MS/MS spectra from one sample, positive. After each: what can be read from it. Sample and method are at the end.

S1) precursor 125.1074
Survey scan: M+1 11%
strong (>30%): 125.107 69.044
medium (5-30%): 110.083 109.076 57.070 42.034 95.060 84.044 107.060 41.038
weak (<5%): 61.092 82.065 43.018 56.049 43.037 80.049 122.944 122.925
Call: Assigned ions: 109.076 C6H9N2+, 69.044 C3H5N2+, 57.070 C4H9+, 42.034 C2H4N+. The ion is C7H13N2+. Likely class: Azoles. (p = 1.00). Retention 523 s. Energy setting: 35.

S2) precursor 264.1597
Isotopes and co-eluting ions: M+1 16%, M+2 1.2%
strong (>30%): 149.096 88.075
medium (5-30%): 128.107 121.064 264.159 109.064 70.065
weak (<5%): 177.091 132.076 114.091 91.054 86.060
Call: The ion is C15H22NO3+. Likely class: Organooxygen compounds. (p = 1.00). Retention 521 s. Energy setting: 35.

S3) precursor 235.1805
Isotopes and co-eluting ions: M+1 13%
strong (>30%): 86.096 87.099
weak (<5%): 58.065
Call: C14H23N2O+; most likely C14H22N2O as [M+H]+. No structure assigned. Likely class: Benzene and substituted derivatives. (p = 0.99). Retention 531 s. Energy setting: 35.

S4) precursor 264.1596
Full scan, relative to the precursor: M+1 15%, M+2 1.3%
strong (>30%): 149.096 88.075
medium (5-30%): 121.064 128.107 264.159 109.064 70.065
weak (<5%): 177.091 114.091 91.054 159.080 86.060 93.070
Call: The ion is C15H22NO3+. Likely class: Organooxygen compounds. (p = 1.00). Retention 526 s. Energy setting: 35.

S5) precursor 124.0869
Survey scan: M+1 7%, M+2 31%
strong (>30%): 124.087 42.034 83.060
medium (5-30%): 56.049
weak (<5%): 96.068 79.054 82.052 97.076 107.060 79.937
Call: The ion is C6H10N3+. Possibly formed in the source. (p = 1.00). Retention 531 s. Energy setting: 35.

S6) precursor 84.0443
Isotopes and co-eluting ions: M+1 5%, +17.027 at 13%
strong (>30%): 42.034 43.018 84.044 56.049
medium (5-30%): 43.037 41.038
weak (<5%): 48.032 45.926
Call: The ion is C4H6NO+. (p = 0.97). Retention 530 s. Energy setting: 35.

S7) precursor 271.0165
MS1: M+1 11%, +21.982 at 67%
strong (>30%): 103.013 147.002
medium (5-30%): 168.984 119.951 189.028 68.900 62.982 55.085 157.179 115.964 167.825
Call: Unknown. Retention 531 s. Energy setting: 35.

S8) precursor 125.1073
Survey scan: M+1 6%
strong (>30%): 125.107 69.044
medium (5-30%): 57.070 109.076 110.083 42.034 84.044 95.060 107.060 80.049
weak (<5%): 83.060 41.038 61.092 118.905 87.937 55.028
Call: Main product ions: 109.076 C6H9N2+, 95.060 C5H7N2+, 80.049 C5H6N+, 69.044 C3H5N2+, 57.070 C4H9+, 42.034 C2H4N+. The ion is C7H13N2+. (p = 1.00). Retention 517 s. Energy setting: 35.

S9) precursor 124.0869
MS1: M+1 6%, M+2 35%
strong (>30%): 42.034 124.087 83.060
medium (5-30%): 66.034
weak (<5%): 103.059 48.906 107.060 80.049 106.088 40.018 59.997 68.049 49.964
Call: Main product ions: 83.060 C4H7N2+, 66.034 C4H4N+, 42.034 C2H4N+. The ion is C6H10N3+. (p = 0.98). Retention 525 s. Energy setting: 35.

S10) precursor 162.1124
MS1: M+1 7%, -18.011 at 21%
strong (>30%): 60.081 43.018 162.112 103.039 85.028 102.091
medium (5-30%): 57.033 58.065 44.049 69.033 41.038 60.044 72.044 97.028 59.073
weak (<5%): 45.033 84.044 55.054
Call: The ion is C7H16NO3+. Likely class: Organonitrogen compounds. (p = 1.00). Retention 528 s. Energy setting: 35.

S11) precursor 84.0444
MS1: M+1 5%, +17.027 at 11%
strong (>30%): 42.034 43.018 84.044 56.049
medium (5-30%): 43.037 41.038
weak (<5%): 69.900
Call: Assigned ions: 56.049 C3H6N+, 43.018 C2H3O+, 42.034 C2H4N+, 41.038 C3H5+. The ion is C4H6NO+. Possibly formed in the source. (p = 0.97). Retention 519 s. Energy setting: 35.

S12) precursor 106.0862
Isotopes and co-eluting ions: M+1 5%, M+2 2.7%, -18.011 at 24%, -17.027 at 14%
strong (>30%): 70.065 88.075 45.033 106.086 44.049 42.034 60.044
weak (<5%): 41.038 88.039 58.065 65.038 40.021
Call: The precursor loses H2O (water) to 88.075, H4O2 (two waters) to 70.065. Neutral formula C4H11NO2 ([M+H]+); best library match Diethanolamine, SMILES OCCNCCO. Class: Organonitrogen compounds. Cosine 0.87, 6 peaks. Retention 523 s. Energy setting: 35.

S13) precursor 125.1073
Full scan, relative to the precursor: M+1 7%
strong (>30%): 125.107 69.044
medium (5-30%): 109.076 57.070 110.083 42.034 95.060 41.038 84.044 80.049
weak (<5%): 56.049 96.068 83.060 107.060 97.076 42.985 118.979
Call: The ion is C7H13N2+. Likely class: Azoles. (p = 1.00). Retention 527 s. Energy setting: 35.

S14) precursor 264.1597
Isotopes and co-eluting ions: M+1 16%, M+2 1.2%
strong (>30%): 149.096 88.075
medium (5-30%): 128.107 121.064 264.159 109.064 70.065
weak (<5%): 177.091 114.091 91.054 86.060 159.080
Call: C15H22NO3+; most likely C15H21NO3 as [M+H]+. No structure assigned. Likely class: Organooxygen compounds. (p = 0.99). Retention 531 s. Energy setting: 35.
Candidates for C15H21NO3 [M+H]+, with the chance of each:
  0.49 1-(4-methoxyphenyl)-2-methyl-2-morpholin-4-ylpropan-1-one, COc1ccc(C(=O)C(C)(C)N2CCOCC2)cc1
  0.26 1-(3-methoxyphenyl)-2-methyl-2-morpholin-4-ylpropan-1-one, COc1cccc(C(=O)C(C)(C)N2CCOCC2)c1
  0.25 something else

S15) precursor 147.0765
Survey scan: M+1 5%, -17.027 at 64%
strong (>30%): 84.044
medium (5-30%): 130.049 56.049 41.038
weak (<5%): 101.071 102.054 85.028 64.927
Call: Fragments: 130.049 C5H8NO3+, 84.044 C4H6NO+. Putatively Glutamine (C5H10N2O3, [M+H]+): N=C(O)CCC(N)C(=O)O. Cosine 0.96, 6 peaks. Retention 520 s. Energy setting: 35.

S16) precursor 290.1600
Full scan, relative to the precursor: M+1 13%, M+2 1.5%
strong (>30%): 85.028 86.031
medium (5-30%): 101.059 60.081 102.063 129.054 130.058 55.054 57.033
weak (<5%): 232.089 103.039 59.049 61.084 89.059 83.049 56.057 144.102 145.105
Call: CAR 6:1;O2, C13H23NO6, [M+H]+; acylcarnitine by its class-specific fragments. The places of the oxygens and of any double bond are not determined. Retention 516 s. Energy setting: 35.

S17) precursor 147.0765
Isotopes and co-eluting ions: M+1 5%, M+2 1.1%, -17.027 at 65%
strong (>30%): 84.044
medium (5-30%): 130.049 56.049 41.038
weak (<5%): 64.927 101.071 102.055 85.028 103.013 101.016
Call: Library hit: Glutamine; C5H10N2O3; [M+H]+; N=C(O)CCC(N)C(=O)O. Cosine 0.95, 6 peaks. Retention 529 s. Energy setting: 35.

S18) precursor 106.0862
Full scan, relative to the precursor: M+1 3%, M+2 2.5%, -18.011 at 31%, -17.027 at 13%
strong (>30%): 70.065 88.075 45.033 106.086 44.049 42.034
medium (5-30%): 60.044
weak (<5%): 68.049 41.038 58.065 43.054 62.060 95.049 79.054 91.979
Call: Neutral formula C4H11NO2 ([M+H]+); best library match Diethanolamine, SMILES C(CO)NCCO. Belongs to Organonitrogen compounds. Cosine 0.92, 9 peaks. Retention 528 s. Energy setting: 35.

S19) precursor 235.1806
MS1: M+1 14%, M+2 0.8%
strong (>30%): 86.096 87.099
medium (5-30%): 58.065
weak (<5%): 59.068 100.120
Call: Fragment formulas: 86.096 C5H12N+, 58.065 C3H8N+. C14H23N2O+; most likely C14H22N2O as [M+H]+. No structure assigned. (p = 0.99). Retention 525 s. Energy setting: 35.

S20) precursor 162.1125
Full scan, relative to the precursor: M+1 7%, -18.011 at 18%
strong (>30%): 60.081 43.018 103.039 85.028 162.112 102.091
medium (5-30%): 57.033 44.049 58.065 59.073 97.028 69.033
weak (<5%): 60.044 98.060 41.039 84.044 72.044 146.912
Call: Fragment formulas: 103.039 C4H7O3+, 102.091 C5H12NO+, 85.028 C4H5O2+, 60.081 C3H10N+, 57.033 C3H5O+, 43.018 C2H3O+. The ion is C7H16NO3+. Likely class: Organonitrogen compounds. (p = 1.00). Retention 517 s. Energy setting: 35.

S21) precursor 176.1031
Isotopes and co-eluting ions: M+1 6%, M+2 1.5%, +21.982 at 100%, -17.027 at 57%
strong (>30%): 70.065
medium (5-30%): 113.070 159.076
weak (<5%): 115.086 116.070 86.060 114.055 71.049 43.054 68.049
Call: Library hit: Citrulline; C6H13N3O3; [M+H]+; NC(=O)NCCCC(N)C(=O)O. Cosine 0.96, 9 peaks. Retention 526 s. Energy setting: 35.

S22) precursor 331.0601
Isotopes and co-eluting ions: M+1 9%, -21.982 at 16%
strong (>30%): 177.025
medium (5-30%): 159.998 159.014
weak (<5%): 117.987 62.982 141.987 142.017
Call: Unassigned. Retention 518 s. Energy setting: 35.

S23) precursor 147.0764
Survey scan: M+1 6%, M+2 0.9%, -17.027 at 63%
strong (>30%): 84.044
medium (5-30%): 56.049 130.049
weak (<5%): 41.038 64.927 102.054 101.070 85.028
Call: Losses: H3N (ammonia) to 130.049. Putatively Glutamine (C5H10N2O3, [M+H]+): N=C(O)CCC(N)C(=O)O. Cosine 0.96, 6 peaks. Retention 524 s. Energy setting: 35.

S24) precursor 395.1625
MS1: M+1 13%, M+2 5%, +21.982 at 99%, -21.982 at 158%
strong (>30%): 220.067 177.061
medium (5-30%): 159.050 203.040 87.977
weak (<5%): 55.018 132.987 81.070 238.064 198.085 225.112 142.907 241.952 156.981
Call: Unknown. Retention 522 s. Energy setting: 35.

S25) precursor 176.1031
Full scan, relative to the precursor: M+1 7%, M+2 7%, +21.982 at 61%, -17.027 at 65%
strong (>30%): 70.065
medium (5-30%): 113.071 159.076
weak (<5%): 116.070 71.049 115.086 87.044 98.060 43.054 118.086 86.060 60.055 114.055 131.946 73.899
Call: Citrulline, C6H13N3O3, [M+H]+, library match (level 2). SMILES NC(=O)NCCCC(N)C(=O)O. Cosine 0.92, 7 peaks. Retention 530 s. Energy setting: 35.

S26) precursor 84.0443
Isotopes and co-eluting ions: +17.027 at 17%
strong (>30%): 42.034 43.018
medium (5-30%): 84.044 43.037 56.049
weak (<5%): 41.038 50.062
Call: Fragment formulas: 56.049 C3H6N+, 43.018 C2H3O+, 42.034 C2H4N+, 41.038 C3H5+. The ion is C4H6NO+. Possibly formed in the source. (p = 0.97). Retention 524 s. Energy setting: 35.

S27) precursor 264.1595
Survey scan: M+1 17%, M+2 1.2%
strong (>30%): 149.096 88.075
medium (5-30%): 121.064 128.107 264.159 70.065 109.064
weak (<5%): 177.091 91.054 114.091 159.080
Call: The ion is C15H22NO3+. Likely class: Organooxygen compounds. (p = 1.00). Retention 515 s. Energy setting: 35.

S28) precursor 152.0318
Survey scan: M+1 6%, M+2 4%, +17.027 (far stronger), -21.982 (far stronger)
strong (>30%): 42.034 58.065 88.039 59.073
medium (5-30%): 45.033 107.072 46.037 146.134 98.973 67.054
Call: The ion is C5H7NNaO3+. Another ion of the same compound would help confirm this. (p = 0.95). Retention 515 s. Energy setting: 35.

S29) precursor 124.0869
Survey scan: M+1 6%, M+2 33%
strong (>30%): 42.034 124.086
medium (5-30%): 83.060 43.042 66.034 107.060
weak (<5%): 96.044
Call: The ion is C6H10N3+. (p = 0.98). Retention 519 s. Energy setting: 35.

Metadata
Organism: Homo sapiens
Instrument: Thermo Orbitrap Fusion Lumos Tribrid
This injection: time: day 28 after CAR T infusion; material: bone marrow serum; clinical group: leukemia, short-term responder to CD19 CAR T therapy; method: HILIC positive; treatment: CD19 CAR T cell therapy; sample source: Bone marrow serum
Dataset: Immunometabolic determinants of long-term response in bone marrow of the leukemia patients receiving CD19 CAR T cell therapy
